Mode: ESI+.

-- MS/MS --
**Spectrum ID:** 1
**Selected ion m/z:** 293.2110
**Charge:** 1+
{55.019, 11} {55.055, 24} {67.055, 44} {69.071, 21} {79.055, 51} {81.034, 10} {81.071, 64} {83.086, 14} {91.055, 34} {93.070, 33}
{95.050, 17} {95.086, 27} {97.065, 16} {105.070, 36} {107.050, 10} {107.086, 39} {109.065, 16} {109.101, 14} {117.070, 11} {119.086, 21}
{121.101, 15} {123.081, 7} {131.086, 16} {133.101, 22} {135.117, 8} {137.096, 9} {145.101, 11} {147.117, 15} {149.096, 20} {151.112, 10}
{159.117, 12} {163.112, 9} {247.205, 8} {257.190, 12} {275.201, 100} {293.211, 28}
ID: Ion formula C18H29O3+; adduct and structure open. Likely class: Fatty Acyls. Estimated probability 1.00. Energy setting: 27.5.
Assigned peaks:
- 293.211: C18H29O3+ precursor
- 275.201: C18H27O2+
- 257.190: C18H25O+
- 163.112: C11H15O+
- 159.117: C12H15+
- 151.112: C10H15O+
- 149.096: C10H13O+
- 147.117: C11H15+
- 145.101: C11H13+
- 137.096: C9H13O+
- 135.117: C10H15+
- 133.101: C10H13+
- 131.086: C10H11+
- 123.081: C8H11O+
- 121.101: C9H13+
- 119.086: C9H11+
- 117.070: C9H9+
- 109.101: C8H13+
- 109.065: C7H9O+
- 107.086: C8H11+
- 107.050: C7H7O+
- 105.070: C8H9+
- 97.065: C6H9O+
- 95.086: C7H11+
- 95.050: C6H7O+
- 93.070: C7H9+
- 91.055: C7H7+
- 83.086: C6H11+
- 81.071: C6H9+
- 81.034: C5H5O+
- 79.055: C6H7+
- 69.071: C5H9+
- 67.055: C5H7+
- 55.055: C4H7+
- 55.019: C3H3O+

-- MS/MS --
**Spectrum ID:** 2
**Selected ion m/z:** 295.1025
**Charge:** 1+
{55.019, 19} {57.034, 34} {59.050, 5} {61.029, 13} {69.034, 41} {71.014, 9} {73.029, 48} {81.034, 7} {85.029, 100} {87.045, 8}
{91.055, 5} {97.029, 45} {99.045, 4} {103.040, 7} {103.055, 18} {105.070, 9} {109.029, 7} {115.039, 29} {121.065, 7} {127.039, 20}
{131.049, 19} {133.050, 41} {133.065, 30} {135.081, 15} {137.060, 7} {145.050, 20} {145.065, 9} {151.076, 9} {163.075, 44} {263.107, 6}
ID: Ion formula C11H19O9+; adduct and structure open. Estimated probability 1.00. Energy setting: 27.5.
Assigned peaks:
- 163.075: C10H11O2+
- 151.076: C9H11O2+
- 145.065: C10H9O+
- 145.050: C6H9O4+
- 137.060: C8H9O2+
- 135.081: C9H11O+
- 133.065: C9H9O+
- 133.050: C5H9O4+
- 131.049: C9H7O+
- 127.039: C6H7O3+
- 121.065: C8H9O+
- 115.039: C5H7O3+
- 109.029: C6H5O2+
- 105.070: C8H9+
- 103.055: C8H7+
- 103.040: C4H7O3+
- 99.045: C5H7O2+
- 97.029: C5H5O2+
- 91.055: C7H7+
- 87.045: C4H7O2+
- 85.029: C4H5O2+
- 81.034: C5H5O+
- 73.029: C3H5O2+
- 71.014: C3H3O2+
- 69.034: C4H5O+
- 61.029: C2H5O2+
- 59.050: C3H7O+
- 57.034: C3H5O+
- 55.019: C3H3O+

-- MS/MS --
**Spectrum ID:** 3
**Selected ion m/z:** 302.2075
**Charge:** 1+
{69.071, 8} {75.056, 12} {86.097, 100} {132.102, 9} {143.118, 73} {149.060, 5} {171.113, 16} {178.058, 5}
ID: Ion C14H28N3O4+, likely [M+H]+ of C14H27N3O4; structure open. Estimated probability 0.98. Energy setting: 27.5.
Assigned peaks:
- 171.113: C8H15N2O2+
- 149.060: C9H9O2+
- 143.118: C7H15N2O+
- 132.102: C6H14NO2+
- 86.097: C5H12N+
- 75.056: C2H7N2O+
- 69.071: C5H9+
Ranked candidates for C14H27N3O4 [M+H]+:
- Gly-Ile-Ile, CCC(C)C(NC(=O)C(NC(=O)CN)C(C)CC)C(=O)O (17%)
- Gly-Leu-Ile, CCC(C)C(NC(=O)C(CC(C)C)NC(=O)CN)C(=O)O (5%)
- Gly-Ile-Leu, CCC(C)C(NC(=O)CN)C(=O)NC(CC(C)C)C(=O)O (4%)
- none of these (74%)

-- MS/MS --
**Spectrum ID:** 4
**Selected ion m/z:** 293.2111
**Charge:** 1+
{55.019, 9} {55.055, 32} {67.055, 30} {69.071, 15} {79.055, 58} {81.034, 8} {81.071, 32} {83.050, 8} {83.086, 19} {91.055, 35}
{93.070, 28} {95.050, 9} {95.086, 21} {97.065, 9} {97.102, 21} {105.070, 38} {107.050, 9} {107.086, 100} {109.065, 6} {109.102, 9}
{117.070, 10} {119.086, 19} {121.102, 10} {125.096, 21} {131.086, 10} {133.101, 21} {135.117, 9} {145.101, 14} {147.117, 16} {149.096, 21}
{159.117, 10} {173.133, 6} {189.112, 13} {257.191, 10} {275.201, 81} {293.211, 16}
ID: Ion formula C18H29O3+; adduct and structure open. Likely class: Fatty Acyls. Estimated probability 1.00. Energy setting: 27.5.
Assigned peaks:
- 293.211: C18H29O3+ precursor
- 275.201: C18H27O2+
- 257.191: C18H25O+
- 173.133: C13H17+
- 159.117: C12H15+
- 149.096: C10H13O+
- 147.117: C11H15+
- 145.101: C11H13+
- 135.117: C10H15+
- 133.101: C10H13+
- 131.086: C10H11+
- 125.096: C8H13O+
- 121.102: C9H13+
- 119.086: C9H11+
- 117.070: C9H9+
- 109.102: C8H13+
- 109.065: C7H9O+
- 107.086: C8H11+
- 107.050: C7H7O+
- 105.070: C8H9+
- 97.102: C7H13+
- 97.065: C6H9O+
- 95.086: C7H11+
- 95.050: C6H7O+
- 93.070: C7H9+
- 91.055: C7H7+
- 83.086: C6H11+
- 83.050: C5H7O+
- 81.071: C6H9+
- 81.034: C5H5O+
- 79.055: C6H7+
- 69.071: C5H9+
- 67.055: C5H7+
- 55.055: C4H7+
- 55.019: C3H3O+

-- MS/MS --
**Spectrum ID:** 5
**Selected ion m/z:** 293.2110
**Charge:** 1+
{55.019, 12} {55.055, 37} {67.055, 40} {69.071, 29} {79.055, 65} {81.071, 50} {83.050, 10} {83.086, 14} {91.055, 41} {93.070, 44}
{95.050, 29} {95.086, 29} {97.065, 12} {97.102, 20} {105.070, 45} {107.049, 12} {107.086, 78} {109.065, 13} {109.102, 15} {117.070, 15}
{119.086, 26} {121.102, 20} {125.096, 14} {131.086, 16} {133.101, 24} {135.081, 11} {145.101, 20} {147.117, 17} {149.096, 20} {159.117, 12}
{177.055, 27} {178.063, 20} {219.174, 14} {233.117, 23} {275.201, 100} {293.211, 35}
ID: Ion formula C18H29O3+; adduct and structure open. Likely class: Fatty Acyls. Estimated probability 1.00. Energy setting: 27.5.
Assigned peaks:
- 293.211: C18H29O3+ precursor
- 275.201: C18H27O2+
- 159.117: C12H15+
- 149.096: C10H13O+
- 147.117: C11H15+
- 145.101: C11H13+
- 135.081: C9H11O+
- 133.101: C10H13+
- 131.086: C10H11+
- 125.096: C8H13O+
- 121.102: C9H13+
- 119.086: C9H11+
- 117.070: C9H9+
- 109.102: C8H13+
- 109.065: C7H9O+
- 107.086: C8H11+
- 107.049: C7H7O+
- 105.070: C8H9+
- 97.102: C7H13+
- 97.065: C6H9O+
- 95.086: C7H11+
- 95.050: C6H7O+
- 93.070: C7H9+
- 91.055: C7H7+
- 83.086: C6H11+
- 83.050: C5H7O+
- 81.071: C6H9+
- 79.055: C6H7+
- 69.071: C5H9+
- 67.055: C5H7+
- 55.055: C4H7+
- 55.019: C3H3O+

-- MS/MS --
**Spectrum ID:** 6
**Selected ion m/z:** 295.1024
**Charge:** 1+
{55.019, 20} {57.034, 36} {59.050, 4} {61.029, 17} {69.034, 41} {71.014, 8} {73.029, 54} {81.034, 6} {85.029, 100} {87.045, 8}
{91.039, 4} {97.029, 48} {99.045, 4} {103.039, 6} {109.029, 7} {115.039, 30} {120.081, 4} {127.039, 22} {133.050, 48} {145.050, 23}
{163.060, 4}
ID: Ion formula C11H19O9+; adduct and structure open. Estimated probability 1.00. Energy setting: 27.5.
Assigned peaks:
- 163.060: C6H11O5+
- 145.050: C6H9O4+
- 133.050: C5H9O4+
- 127.039: C6H7O3+
- 115.039: C5H7O3+
- 109.029: C6H5O2+
- 103.039: C4H7O3+
- 99.045: C5H7O2+
- 97.029: C5H5O2+
- 91.039: C3H7O3+
- 87.045: C4H7O2+
- 85.029: C4H5O2+
- 81.034: C5H5O+
- 73.029: C3H5O2+
- 71.014: C3H3O2+
- 69.034: C4H5O+
- 61.029: C2H5O2+
- 59.050: C3H7O+
- 57.034: C3H5O+
- 55.019: C3H3O+
Ranked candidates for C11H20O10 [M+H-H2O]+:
- Vicianose, OC1COC(OCC2OC(O)C(O)C(O)C2O)C(O)C1O (15%)
- O=CC(O)C(O)C(O)COC1OC(CO)C(O)C(O)C1O (3%)
- none of these (82%)

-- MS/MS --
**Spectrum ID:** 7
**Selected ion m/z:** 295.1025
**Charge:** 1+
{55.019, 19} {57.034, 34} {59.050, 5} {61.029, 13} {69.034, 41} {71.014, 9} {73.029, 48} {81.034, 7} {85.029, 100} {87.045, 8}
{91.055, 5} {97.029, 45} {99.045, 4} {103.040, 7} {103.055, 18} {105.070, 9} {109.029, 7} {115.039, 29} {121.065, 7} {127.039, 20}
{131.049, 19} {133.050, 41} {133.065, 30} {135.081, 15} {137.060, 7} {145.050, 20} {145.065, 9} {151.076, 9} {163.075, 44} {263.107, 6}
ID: Ion formula C11H19O9+; adduct and structure open. Estimated probability 1.00. Energy setting: 27.5.
Assigned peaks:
- 163.075: C10H11O2+
- 151.076: C9H11O2+
- 145.065: C10H9O+
- 145.050: C6H9O4+
- 137.060: C8H9O2+
- 135.081: C9H11O+
- 133.065: C9H9O+
- 133.050: C5H9O4+
- 131.049: C9H7O+
- 127.039: C6H7O3+
- 121.065: C8H9O+
- 115.039: C5H7O3+
- 109.029: C6H5O2+
- 105.070: C8H9+
- 103.055: C8H7+
- 103.040: C4H7O3+
- 99.045: C5H7O2+
- 97.029: C5H5O2+
- 91.055: C7H7+
- 87.045: C4H7O2+
- 85.029: C4H5O2+
- 81.034: C5H5O+
- 73.029: C3H5O2+
- 71.014: C3H3O2+
- 69.034: C4H5O+
- 61.029: C2H5O2+
- 59.050: C3H7O+
- 57.034: C3H5O+
- 55.019: C3H3O+

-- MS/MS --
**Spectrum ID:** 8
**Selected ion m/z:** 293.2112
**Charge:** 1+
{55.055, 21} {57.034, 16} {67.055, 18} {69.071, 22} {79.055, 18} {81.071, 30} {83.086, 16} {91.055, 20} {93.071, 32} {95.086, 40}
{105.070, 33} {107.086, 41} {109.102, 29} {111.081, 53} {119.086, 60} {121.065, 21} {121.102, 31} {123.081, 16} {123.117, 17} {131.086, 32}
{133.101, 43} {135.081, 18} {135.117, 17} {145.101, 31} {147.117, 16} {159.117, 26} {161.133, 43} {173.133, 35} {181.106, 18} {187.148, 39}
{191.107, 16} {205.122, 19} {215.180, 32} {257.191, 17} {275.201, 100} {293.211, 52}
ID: Ion formula C18H29O3+; adduct and structure open. Estimated probability 1.00. Energy setting: 27.5.
Assigned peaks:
- 293.211: C18H29O3+ precursor
- 275.201: C18H27O2+
- 257.191: C18H25O+
- 215.180: C16H23+
- 205.122: C13H17O2+
- 191.107: C12H15O2+
- 187.148: C14H19+
- 173.133: C13H17+
- 161.133: C12H17+
- 159.117: C12H15+
- 147.117: C11H15+
- 145.101: C11H13+
- 135.117: C10H15+
- 135.081: C9H11O+
- 133.101: C10H13+
- 131.086: C10H11+
- 123.117: C9H15+
- 123.081: C8H11O+
- 121.102: C9H13+
- 121.065: C8H9O+
- 119.086: C9H11+
- 111.081: C7H11O+
- 109.102: C8H13+
- 107.086: C8H11+
- 105.070: C8H9+
- 95.086: C7H11+
- 93.071: C7H9+
- 91.055: C7H7+
- 83.086: C6H11+
- 81.071: C6H9+
- 79.055: C6H7+
- 69.071: C5H9+
- 67.055: C5H7+
- 57.034: C3H5O+
- 55.055: C4H7+

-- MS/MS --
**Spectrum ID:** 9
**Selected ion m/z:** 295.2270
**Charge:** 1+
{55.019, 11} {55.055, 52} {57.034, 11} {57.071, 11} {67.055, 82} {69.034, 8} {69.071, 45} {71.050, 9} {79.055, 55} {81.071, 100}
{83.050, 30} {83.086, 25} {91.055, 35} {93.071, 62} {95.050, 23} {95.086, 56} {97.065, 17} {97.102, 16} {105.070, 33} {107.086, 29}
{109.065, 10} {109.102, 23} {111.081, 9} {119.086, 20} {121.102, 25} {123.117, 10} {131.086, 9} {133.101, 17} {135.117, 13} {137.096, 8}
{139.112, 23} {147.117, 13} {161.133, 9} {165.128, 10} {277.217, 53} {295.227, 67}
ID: Ion formula C18H31O3+; adduct and structure open. Estimated probability 1.00. Energy setting: 27.5.
Assigned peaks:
- 295.227: C18H31O3+ precursor
- 277.217: C18H29O2+
- 165.128: C11H17O+
- 161.133: C12H17+
- 147.117: C11H15+
- 139.112: C9H15O+
- 137.096: C9H13O+
- 135.117: C10H15+
- 133.101: C10H13+
- 131.086: C10H11+
- 123.117: C9H15+
- 121.102: C9H13+
- 119.086: C9H11+
- 111.081: C7H11O+
- 109.102: C8H13+
- 109.065: C7H9O+
- 107.086: C8H11+
- 105.070: C8H9+
- 97.102: C7H13+
- 97.065: C6H9O+
- 95.086: C7H11+
- 95.050: C6H7O+
- 93.071: C7H9+
- 91.055: C7H7+
- 83.086: C6H11+
- 83.050: C5H7O+
- 81.071: C6H9+
- 79.055: C6H7+
- 71.050: C4H7O+
- 69.071: C5H9+
- 69.034: C4H5O+
- 67.055: C5H7+
- 57.071: C4H9+
- 57.034: C3H5O+
- 55.055: C4H7+
- 55.019: C3H3O+

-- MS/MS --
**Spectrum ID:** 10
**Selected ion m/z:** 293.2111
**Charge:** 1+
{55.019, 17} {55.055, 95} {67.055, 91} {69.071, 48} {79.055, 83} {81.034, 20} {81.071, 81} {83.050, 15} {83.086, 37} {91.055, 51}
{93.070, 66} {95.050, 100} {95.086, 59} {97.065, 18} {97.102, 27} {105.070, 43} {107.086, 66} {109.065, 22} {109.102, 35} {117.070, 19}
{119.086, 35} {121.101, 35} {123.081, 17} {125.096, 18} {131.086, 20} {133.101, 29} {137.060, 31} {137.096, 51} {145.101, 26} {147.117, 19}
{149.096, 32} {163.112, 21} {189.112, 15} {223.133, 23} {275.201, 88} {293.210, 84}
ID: Ion formula C18H29O3+; adduct and structure open. Likely class: Fatty Acyls. Estimated probability 1.00. Energy setting: 27.5.
Assigned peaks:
- 293.210: C18H29O3+ precursor
- 275.201: C18H27O2+
- 223.133: C13H19O3+
- 163.112: C11H15O+
- 149.096: C10H13O+
- 147.117: C11H15+
- 145.101: C11H13+
- 137.096: C9H13O+
- 137.060: C8H9O2+
- 133.101: C10H13+
- 131.086: C10H11+
- 125.096: C8H13O+
- 123.081: C8H11O+
- 121.101: C9H13+
- 119.086: C9H11+
- 117.070: C9H9+
- 109.102: C8H13+
- 109.065: C7H9O+
- 107.086: C8H11+
- 105.070: C8H9+
- 97.102: C7H13+
- 97.065: C6H9O+
- 95.086: C7H11+
- 95.050: C6H7O+
- 93.070: C7H9+
- 91.055: C7H7+
- 83.086: C6H11+
- 83.050: C5H7O+
- 81.071: C6H9+
- 81.034: C5H5O+
- 79.055: C6H7+
- 69.071: C5H9+
- 67.055: C5H7+
- 55.055: C4H7+
- 55.019: C3H3O+

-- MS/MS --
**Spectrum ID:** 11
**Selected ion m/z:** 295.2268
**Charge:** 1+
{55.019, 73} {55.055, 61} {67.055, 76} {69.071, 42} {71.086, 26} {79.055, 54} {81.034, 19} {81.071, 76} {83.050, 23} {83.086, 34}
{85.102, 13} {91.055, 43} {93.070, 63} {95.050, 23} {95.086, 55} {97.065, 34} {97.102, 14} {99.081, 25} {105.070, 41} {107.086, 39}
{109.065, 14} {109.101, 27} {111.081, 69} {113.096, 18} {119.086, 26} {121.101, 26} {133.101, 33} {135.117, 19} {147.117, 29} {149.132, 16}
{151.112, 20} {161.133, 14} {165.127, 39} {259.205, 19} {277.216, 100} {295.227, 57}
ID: Ion formula C18H31O3+; adduct and structure open. Estimated probability 1.00. Energy setting: 27.5.
Assigned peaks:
- 295.227: C18H31O3+ precursor
- 277.216: C18H29O2+
- 165.127: C11H17O+
- 161.133: C12H17+
- 151.112: C10H15O+
- 149.132: C11H17+
- 147.117: C11H15+
- 135.117: C10H15+
- 133.101: C10H13+
- 121.101: C9H13+
- 119.086: C9H11+
- 113.096: C7H13O+
- 111.081: C7H11O+
- 109.101: C8H13+
- 109.065: C7H9O+
- 107.086: C8H11+
- 105.070: C8H9+
- 99.081: C6H11O+
- 97.102: C7H13+
- 97.065: C6H9O+
- 95.086: C7H11+
- 95.050: C6H7O+
- 93.070: C7H9+
- 91.055: C7H7+
- 85.102: C6H13+
- 83.086: C6H11+
- 83.050: C5H7O+
- 81.071: C6H9+
- 81.034: C5H5O+
- 79.055: C6H7+
- 71.086: C5H11+
- 69.071: C5H9+
- 67.055: C5H7+
- 55.055: C4H7+
- 55.019: C3H3O+

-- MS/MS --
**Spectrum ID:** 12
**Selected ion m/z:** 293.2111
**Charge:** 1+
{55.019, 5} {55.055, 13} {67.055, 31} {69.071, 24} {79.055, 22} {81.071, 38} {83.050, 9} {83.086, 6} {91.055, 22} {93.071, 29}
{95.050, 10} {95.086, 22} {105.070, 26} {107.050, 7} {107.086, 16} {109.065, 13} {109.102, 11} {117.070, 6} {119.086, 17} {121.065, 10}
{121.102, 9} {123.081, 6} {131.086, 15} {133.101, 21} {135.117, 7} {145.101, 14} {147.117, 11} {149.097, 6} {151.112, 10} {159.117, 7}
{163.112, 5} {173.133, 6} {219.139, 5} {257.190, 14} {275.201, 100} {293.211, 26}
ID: Ion C18H29O3+, likely [M+H]+ of C18H28O3; structure open. Likely class: Fatty Acyls. Estimated probability 0.82. Energy setting: 27.5.
Assigned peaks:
- 293.211: C18H29O3+ precursor
- 275.201: C18H27O2+
- 257.190: C18H25O+
- 219.139: C14H19O2+
- 173.133: C13H17+
- 163.112: C11H15O+
- 159.117: C12H15+
- 151.112: C10H15O+
- 149.097: C10H13O+
- 147.117: C11H15+
- 145.101: C11H13+
- 135.117: C10H15+
- 133.101: C10H13+
- 131.086: C10H11+
- 123.081: C8H11O+
- 121.102: C9H13+
- 121.065: C8H9O+
- 119.086: C9H11+
- 117.070: C9H9+
- 109.102: C8H13+
- 109.065: C7H9O+
- 107.086: C8H11+
- 107.050: C7H7O+
- 105.070: C8H9+
- 95.086: C7H11+
- 95.050: C6H7O+
- 93.071: C7H9+
- 91.055: C7H7+
- 83.086: C6H11+
- 83.050: C5H7O+
- 81.071: C6H9+
- 79.055: C6H7+
- 69.071: C5H9+
- 67.055: C5H7+
- 55.055: C4H7+
- 55.019: C3H3O+

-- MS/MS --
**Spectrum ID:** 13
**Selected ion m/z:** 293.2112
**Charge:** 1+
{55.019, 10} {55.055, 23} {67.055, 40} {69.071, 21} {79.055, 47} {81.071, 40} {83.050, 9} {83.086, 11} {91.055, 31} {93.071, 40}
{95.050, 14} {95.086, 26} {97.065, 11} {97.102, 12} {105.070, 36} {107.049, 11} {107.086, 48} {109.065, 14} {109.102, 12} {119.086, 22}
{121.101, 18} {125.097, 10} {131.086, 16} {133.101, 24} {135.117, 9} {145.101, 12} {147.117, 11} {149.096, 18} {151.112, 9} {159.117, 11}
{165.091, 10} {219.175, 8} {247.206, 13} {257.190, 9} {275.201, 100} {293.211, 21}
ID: Ion formula C18H29O3+; adduct and structure open. Likely class: Fatty Acyls. Estimated probability 1.00. Energy setting: 27.5.
Assigned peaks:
- 293.211: C18H29O3+ precursor
- 275.201: C18H27O2+
- 257.190: C18H25O+
- 247.206: C17H27O+
- 219.175: C15H23O+
- 165.091: C10H13O2+
- 159.117: C12H15+
- 151.112: C10H15O+
- 149.096: C10H13O+
- 147.117: C11H15+
- 145.101: C11H13+
- 135.117: C10H15+
- 133.101: C10H13+
- 131.086: C10H11+
- 125.097: C8H13O+
- 121.101: C9H13+
- 119.086: C9H11+
- 109.102: C8H13+
- 109.065: C7H9O+
- 107.086: C8H11+
- 107.049: C7H7O+
- 105.070: C8H9+
- 97.102: C7H13+
- 97.065: C6H9O+
- 95.086: C7H11+
- 95.050: C6H7O+
- 93.071: C7H9+
- 91.055: C7H7+
- 83.086: C6H11+
- 83.050: C5H7O+
- 81.071: C6H9+
- 79.055: C6H7+
- 69.071: C5H9+
- 67.055: C5H7+
- 55.055: C4H7+
- 55.019: C3H3O+

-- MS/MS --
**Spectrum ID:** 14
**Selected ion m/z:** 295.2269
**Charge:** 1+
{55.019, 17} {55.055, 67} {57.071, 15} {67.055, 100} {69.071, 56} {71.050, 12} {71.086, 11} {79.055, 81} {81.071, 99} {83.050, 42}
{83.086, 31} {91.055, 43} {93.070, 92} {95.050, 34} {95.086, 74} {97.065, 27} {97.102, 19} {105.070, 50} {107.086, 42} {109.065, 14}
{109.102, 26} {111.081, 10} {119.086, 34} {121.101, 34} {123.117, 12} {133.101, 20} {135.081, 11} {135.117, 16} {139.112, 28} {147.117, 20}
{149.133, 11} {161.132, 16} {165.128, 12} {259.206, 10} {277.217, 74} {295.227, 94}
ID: Ion formula C18H31O3+; adduct and structure open. Estimated probability 1.00. Energy setting: 27.5.
Assigned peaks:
- 295.227: C18H31O3+ precursor
- 277.217: C18H29O2+
- 259.206: C18H27O+
- 165.128: C11H17O+
- 161.132: C12H17+
- 149.133: C11H17+
- 147.117: C11H15+
- 139.112: C9H15O+
- 135.117: C10H15+
- 135.081: C9H11O+
- 133.101: C10H13+
- 123.117: C9H15+
- 121.101: C9H13+
- 119.086: C9H11+
- 111.081: C7H11O+
- 109.102: C8H13+
- 109.065: C7H9O+
- 107.086: C8H11+
- 105.070: C8H9+
- 97.102: C7H13+
- 97.065: C6H9O+
- 95.086: C7H11+
- 95.050: C6H7O+
- 93.070: C7H9+
- 91.055: C7H7+
- 83.086: C6H11+
- 83.050: C5H7O+
- 81.071: C6H9+
- 79.055: C6H7+
- 71.086: C5H11+
- 71.050: C4H7O+
- 69.071: C5H9+
- 67.055: C5H7+
- 57.071: C4H9+
- 55.055: C4H7+
- 55.019: C3H3O+

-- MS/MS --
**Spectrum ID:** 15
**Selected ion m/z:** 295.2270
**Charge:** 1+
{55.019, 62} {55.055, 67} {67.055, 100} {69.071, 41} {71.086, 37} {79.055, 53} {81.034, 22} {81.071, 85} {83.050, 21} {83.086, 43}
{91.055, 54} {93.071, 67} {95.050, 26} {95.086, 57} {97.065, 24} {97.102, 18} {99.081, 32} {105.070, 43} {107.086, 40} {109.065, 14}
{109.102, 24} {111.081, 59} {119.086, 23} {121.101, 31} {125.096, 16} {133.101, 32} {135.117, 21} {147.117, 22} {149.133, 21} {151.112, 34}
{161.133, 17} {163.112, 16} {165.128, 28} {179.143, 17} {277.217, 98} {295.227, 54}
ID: Ion formula C18H31O3+; adduct and structure open. Estimated probability 1.00. Energy setting: 27.5.
Assigned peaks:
- 295.227: C18H31O3+ precursor
- 277.217: C18H29O2+
- 179.143: C12H19O+
- 165.128: C11H17O+
- 163.112: C11H15O+
- 161.133: C12H17+
- 151.112: C10H15O+
- 149.133: C11H17+
- 147.117: C11H15+
- 135.117: C10H15+
- 133.101: C10H13+
- 125.096: C8H13O+
- 121.101: C9H13+
- 119.086: C9H11+
- 111.081: C7H11O+
- 109.102: C8H13+
- 109.065: C7H9O+
- 107.086: C8H11+
- 105.070: C8H9+
- 99.081: C6H11O+
- 97.102: C7H13+
- 97.065: C6H9O+
- 95.086: C7H11+
- 95.050: C6H7O+
- 93.071: C7H9+
- 91.055: C7H7+
- 83.086: C6H11+
- 83.050: C5H7O+
- 81.071: C6H9+
- 81.034: C5H5O+
- 79.055: C6H7+
- 71.086: C5H11+
- 69.071: C5H9+
- 67.055: C5H7+
- 55.055: C4H7+
- 55.019: C3H3O+

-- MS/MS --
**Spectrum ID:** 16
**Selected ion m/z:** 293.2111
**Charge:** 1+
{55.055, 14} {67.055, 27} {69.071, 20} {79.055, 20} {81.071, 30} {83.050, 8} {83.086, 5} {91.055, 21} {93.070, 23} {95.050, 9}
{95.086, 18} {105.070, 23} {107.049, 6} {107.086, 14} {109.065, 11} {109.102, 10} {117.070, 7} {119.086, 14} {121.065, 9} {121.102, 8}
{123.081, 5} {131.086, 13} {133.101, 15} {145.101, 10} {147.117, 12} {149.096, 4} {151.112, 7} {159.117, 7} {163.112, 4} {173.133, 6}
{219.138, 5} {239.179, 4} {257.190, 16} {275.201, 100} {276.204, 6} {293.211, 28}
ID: Ion formula C18H29O3+; adduct and structure open. Estimated probability 0.99. Energy setting: 27.5.
Assigned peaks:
- 293.211: C18H29O3+ precursor
- 275.201: C18H27O2+
- 257.190: C18H25O+
- 239.179: C18H23+
- 219.138: C14H19O2+
- 173.133: C13H17+
- 163.112: C11H15O+
- 159.117: C12H15+
- 151.112: C10H15O+
- 149.096: C10H13O+
- 147.117: C11H15+
- 145.101: C11H13+
- 133.101: C10H13+
- 131.086: C10H11+
- 123.081: C8H11O+
- 121.102: C9H13+
- 121.065: C8H9O+
- 119.086: C9H11+
- 117.070: C9H9+
- 109.102: C8H13+
- 109.065: C7H9O+
- 107.086: C8H11+
- 107.049: C7H7O+
- 105.070: C8H9+
- 95.086: C7H11+
- 95.050: C6H7O+
- 93.070: C7H9+
- 91.055: C7H7+
- 83.086: C6H11+
- 83.050: C5H7O+
- 81.071: C6H9+
- 79.055: C6H7+
- 69.071: C5H9+
- 67.055: C5H7+
- 55.055: C4H7+

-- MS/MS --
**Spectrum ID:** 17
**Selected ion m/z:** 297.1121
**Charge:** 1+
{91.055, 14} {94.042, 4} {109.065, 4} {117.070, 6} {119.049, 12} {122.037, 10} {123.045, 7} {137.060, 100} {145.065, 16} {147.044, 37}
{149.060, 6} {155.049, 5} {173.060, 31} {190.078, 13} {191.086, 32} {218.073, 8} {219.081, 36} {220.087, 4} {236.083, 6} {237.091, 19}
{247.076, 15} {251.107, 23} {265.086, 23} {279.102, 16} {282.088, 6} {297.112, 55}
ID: Ion formula C18H17O4+; adduct and structure open. Estimated probability 1.00. Energy setting: 27.5.
Assigned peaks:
- 297.112: C18H17O4+ precursor
- 279.102: C18H15O3+
- 265.086: C17H13O3+
- 251.107: C17H15O2+
- 247.076: C17H11O2+
- 237.091: C16H13O2+
- 219.081: C16H11O+
- 191.086: C15H11+
- 190.078: C15H10+•
- 173.060: C11H9O2+
- 155.049: C11H7O+
- 149.060: C9H9O2+
- 147.044: C9H7O2+
- 145.065: C10H9O+
- 137.060: C8H9O2+
- 123.045: C7H7O2+
- 122.037: C7H6O2+•
- 119.049: C8H7O+
- 117.070: C9H9+
- 109.065: C7H9O+
- 91.055: C7H7+

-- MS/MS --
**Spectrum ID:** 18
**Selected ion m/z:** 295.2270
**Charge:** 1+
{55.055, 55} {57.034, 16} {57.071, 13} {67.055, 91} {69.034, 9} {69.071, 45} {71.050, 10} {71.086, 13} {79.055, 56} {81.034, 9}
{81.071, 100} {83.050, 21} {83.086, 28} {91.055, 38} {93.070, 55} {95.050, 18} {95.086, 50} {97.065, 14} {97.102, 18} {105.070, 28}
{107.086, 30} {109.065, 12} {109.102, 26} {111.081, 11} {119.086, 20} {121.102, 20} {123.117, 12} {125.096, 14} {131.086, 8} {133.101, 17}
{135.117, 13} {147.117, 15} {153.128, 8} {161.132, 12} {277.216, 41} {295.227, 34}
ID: Ion C18H31O3+, likely [M+H]+ of C18H30O3; structure open. Estimated probability 0.74. Energy setting: 27.5.
Assigned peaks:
- 295.227: C18H31O3+ precursor
- 277.216: C18H29O2+
- 161.132: C12H17+
- 153.128: C10H17O+
- 147.117: C11H15+
- 135.117: C10H15+
- 133.101: C10H13+
- 131.086: C10H11+
- 125.096: C8H13O+
- 123.117: C9H15+
- 121.102: C9H13+
- 119.086: C9H11+
- 111.081: C7H11O+
- 109.102: C8H13+
- 109.065: C7H9O+
- 107.086: C8H11+
- 105.070: C8H9+
- 97.102: C7H13+
- 97.065: C6H9O+
- 95.086: C7H11+
- 95.050: C6H7O+
- 93.070: C7H9+
- 91.055: C7H7+
- 83.086: C6H11+
- 83.050: C5H7O+
- 81.071: C6H9+
- 81.034: C5H5O+
- 79.055: C6H7+
- 71.086: C5H11+
- 71.050: C4H7O+
- 69.071: C5H9+
- 69.034: C4H5O+
- 67.055: C5H7+
- 57.071: C4H9+
- 57.034: C3H5O+
- 55.055: C4H7+

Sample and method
Study organism: Platycodon grandiflorus
Instrument: Q Exactive
Dataset: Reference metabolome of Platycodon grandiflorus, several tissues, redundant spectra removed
